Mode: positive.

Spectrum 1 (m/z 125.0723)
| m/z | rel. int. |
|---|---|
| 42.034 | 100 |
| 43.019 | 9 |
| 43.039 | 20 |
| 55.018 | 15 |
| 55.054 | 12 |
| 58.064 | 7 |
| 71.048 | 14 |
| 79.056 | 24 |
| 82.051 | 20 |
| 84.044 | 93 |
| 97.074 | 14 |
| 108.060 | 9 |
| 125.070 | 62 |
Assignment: The ion is C6H9N2O+. Eluted at 117.0 min.

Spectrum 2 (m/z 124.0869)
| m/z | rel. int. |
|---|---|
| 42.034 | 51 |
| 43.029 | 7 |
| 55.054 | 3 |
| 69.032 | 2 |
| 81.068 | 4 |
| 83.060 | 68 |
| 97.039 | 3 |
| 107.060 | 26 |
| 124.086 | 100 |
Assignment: Main product ions: 107.060 C6H7N2+, 83.060 C4H7N2+, 42.034 C2H4N+. The ion is C6H10N3+. May be an in-source fragment. Eluted at 117.0 min.

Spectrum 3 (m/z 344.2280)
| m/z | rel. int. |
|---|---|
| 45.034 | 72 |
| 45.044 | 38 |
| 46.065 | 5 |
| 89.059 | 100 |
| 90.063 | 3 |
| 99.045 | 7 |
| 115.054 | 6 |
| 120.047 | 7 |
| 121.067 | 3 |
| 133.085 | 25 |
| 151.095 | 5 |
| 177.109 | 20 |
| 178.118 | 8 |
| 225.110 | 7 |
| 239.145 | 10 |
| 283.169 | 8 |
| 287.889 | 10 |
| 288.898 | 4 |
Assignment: heptaethylene glycol, OCCOCCOCCOCCOCCOCCOCCO; C14H30O8, [M+NH4]+. No standard was run. Class: Organooxygen compounds. Eluted at 117.0 min.
Ranked candidates for C14H30O8 [M+NH4]+: heptaethylene glycol, OCCOCCOCCOCCOCCOCCOCCO, p=94%; something else, p=6%

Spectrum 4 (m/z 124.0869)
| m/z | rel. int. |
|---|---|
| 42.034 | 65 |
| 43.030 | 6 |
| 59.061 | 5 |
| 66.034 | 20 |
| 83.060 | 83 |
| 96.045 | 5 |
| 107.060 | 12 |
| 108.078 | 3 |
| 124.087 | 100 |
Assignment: Main product ions: 83.060 C4H7N2+, 42.034 C2H4N+. The ion is C6H10N3+. Eluted at 117.0 min.

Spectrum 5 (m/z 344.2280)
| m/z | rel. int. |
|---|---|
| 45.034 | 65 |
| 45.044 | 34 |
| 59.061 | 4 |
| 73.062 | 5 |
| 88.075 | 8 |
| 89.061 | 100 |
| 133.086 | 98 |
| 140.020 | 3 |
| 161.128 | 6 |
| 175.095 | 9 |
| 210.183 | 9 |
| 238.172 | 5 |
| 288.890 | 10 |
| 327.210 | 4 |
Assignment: heptaethylene glycol, OCCOCCOCCOCCOCCOCCOCCO; C14H30O8, [M+NH4]+. No standard was run. Class: Organooxygen compounds. Eluted at 117.1 min.
Ranked candidates for C14H30O8 [M+NH4]+: heptaethylene glycol, OCCOCCOCCOCCOCCOCCOCCO, p=96%; something else, p=4%

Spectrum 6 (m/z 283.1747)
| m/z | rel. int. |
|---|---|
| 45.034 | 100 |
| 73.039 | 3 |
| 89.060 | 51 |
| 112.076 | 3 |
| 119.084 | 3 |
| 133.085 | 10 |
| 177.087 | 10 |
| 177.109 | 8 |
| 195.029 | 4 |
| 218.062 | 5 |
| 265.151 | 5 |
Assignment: Fragment formulas: 133.085 C6H13O3+, 89.060 C4H9O2+, 45.034 C2H5O+. [M+H]+ of C12H26O7: Hexaethylene glycol, OCCOCCOCCOCCOCCOCCO, or an isomer much like it. Class: Organooxygen compounds. Eluted at 117.1 min.
Ranked candidates for C12H26O7 [M+H]+: Hexaethylene glycol, OCCOCCOCCOCCOCCOCCO, p=47%; something else, p=53%

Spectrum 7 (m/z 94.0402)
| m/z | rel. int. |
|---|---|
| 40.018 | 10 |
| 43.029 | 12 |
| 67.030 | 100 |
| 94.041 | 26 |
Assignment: Peaks explained: 67.030 C3H3N2+, 40.018 C2H2N+. C4H4N3+; most likely C4H3N3 as [M+H]+. No structure assigned. Eluted at 117.1 min.
Ranked candidates for C4H3N3 [M+H]+: 1H-imidazole-5-carbonitrile, N#Cc1cnc[nH]1, p=8%; 2-(aminomethylidene)propanedinitrile, N#CC(C#N)=CN, p=7%; something else, p=85%

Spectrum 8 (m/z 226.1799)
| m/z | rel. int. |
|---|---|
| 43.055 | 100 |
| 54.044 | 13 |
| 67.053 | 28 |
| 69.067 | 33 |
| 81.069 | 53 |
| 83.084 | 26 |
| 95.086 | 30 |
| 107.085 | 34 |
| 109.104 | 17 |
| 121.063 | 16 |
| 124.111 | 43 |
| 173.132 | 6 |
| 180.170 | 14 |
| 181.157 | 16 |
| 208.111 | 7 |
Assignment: C13H24NO2+; most likely C13H23NO2 as [M+H]+. No structure assigned. Eluted at 117.2 min.
Ranked candidates for C13H23NO2 [M+H]+: 12-cyanododecanoic acid, N#CCCCCCCCCCCCC(=O)O, p=13%; 2-cyanododecanoic acid, CCCCCCCCCCC(C#N)C(=O)O, p=3%; something else, p=84%

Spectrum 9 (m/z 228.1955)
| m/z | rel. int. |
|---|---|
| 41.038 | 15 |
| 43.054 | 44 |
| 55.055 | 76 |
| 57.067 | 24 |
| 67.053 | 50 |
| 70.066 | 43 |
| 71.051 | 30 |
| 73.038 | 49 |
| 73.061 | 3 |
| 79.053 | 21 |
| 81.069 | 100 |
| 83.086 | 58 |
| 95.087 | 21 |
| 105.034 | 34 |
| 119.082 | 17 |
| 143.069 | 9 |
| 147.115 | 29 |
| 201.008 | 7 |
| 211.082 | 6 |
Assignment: The ion is C13H26NO2+. Eluted at 117.2 min.

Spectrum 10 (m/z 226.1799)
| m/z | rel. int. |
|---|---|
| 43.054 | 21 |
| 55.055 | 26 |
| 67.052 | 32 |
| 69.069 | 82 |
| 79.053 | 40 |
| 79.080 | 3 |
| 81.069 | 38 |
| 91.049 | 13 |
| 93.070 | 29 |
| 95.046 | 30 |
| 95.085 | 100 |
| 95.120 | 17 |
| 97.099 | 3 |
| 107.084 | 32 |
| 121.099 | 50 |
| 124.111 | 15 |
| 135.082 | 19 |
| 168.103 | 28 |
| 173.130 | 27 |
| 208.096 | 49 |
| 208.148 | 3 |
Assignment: Peaks explained: 95.085 C7H11+, 69.069 C5H9+. The ion is C13H24NO2+. Eluted at 117.4 min.

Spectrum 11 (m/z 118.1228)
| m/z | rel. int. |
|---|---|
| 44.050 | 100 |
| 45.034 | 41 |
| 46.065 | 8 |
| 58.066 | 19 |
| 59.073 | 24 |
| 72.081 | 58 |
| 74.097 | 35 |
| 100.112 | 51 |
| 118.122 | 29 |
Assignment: Putatively N,N-Diethylethanolamine (C6H15NO, [M+H]+): CCN(CC)CCO. (Organic nitrogen compounds > Organonitrogen compounds). Eluted at 117.4 min.

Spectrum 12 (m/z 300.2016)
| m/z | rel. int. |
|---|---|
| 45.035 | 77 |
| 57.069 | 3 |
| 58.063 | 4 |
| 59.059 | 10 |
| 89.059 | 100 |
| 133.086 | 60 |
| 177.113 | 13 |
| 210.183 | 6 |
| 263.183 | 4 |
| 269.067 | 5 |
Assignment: Fragment formulas: 133.086 C6H13O3+, 89.059 C4H9O2+. Hexaethylene glycol, OCCOCCOCCOCCOCCOCCO; C12H26O7, [M+NH4]+. No standard was run. Eluted at 117.4 min.
Ranked candidates for C12H26O7 [M+NH4]+: Hexaethylene glycol, OCCOCCOCCOCCOCCOCCO, p=90%; something else, p=10%

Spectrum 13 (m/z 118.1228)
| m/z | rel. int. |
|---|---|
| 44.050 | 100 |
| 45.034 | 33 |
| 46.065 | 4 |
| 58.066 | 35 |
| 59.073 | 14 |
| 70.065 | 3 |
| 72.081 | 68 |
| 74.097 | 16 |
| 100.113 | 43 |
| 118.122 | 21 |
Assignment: Neutral losses: H2O (water) to 100.113, C4H11N (diethylamine) to 45.034. [M+H]+, C6H15NO, CCN(CC)CCO, N,N-Diethylethanolamine [level 2]. (Organic nitrogen compounds > Organonitrogen compounds). Eluted at 117.4 min.

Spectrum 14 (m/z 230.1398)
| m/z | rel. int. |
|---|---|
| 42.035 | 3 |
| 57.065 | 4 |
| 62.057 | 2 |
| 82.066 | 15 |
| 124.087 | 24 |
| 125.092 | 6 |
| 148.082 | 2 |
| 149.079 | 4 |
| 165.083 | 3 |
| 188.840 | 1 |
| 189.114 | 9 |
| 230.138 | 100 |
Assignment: The ion is C12H16N5+. Class: Diazines. Eluted at 117.5 min.

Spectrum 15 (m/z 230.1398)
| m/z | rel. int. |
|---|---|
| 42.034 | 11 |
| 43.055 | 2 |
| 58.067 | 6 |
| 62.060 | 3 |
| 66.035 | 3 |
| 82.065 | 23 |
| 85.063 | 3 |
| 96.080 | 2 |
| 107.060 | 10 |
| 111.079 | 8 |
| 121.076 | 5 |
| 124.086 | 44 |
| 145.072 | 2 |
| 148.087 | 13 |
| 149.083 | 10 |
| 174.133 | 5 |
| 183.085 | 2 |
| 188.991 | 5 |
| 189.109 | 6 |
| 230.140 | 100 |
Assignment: Peaks explained: 148.087 C8H10N3+, 124.086 C6H10N3+, 82.065 C5H8N+, 42.034 C2H4N+. The ion is C12H16N5+. Class: Diazines. Eluted at 117.5 min.

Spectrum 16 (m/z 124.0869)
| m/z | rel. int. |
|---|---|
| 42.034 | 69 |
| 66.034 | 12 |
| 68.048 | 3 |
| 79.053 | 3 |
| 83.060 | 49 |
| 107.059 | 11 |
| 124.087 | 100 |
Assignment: The ion is C6H10N3+. May be an in-source fragment. Eluted at 117.5 min.

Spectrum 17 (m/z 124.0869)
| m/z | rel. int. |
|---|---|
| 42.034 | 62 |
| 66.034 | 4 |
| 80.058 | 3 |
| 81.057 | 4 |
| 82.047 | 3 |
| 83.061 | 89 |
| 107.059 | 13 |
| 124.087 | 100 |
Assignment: Fragment formulas: 83.061 C4H7N2+, 42.034 C2H4N+. The ion is C6H10N3+. Eluted at 117.6 min.

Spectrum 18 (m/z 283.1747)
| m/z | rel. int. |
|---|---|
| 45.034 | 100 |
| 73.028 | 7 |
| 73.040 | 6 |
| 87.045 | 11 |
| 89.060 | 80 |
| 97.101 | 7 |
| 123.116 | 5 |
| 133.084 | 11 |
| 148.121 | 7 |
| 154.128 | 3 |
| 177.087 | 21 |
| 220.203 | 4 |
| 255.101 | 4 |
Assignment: [M+H]+ of C12H26O7: Hexaethylene glycol, OCCOCCOCCOCCOCCOCCO, or an isomer much like it. Class: Organooxygen compounds. Eluted at 117.7 min.
Ranked candidates for C12H26O7 [M+H]+: Hexaethylene glycol, OCCOCCOCCOCCOCCOCCO, p=47%; something else, p=53%

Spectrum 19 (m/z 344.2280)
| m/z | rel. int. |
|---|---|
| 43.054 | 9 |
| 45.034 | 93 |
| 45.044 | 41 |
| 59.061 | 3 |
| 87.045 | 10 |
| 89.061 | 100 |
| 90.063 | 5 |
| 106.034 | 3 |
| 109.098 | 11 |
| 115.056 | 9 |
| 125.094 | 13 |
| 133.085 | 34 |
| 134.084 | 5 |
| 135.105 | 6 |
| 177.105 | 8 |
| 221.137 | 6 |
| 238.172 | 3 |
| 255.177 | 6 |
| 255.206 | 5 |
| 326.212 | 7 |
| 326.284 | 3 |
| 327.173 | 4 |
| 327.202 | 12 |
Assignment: Peaks explained: 89.061 C4H9O2+, 45.034 C2H5O+. heptaethylene glycol, OCCOCCOCCOCCOCCOCCOCCO; C14H30O8, [M+NH4]+. No standard was run. Class: Organooxygen compounds. Eluted at 117.7 min.
Ranked candidates for C14H30O8 [M+NH4]+: heptaethylene glycol, OCCOCCOCCOCCOCCOCCOCCO, p=93%; something else, p=7%

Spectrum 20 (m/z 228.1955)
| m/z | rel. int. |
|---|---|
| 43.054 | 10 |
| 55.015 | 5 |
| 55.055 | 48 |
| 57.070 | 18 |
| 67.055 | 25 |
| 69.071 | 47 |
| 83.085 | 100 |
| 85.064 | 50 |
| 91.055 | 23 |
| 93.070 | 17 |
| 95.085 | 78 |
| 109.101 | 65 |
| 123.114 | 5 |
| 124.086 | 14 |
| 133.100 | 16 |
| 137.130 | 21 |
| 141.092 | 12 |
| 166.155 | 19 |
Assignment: The ion is C13H26NO2+. Eluted at 117.8 min.

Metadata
Source: Homo sapiens
Instrument: 6545 Q-TOF LC/MS
Dose: 5 uL injection
Study: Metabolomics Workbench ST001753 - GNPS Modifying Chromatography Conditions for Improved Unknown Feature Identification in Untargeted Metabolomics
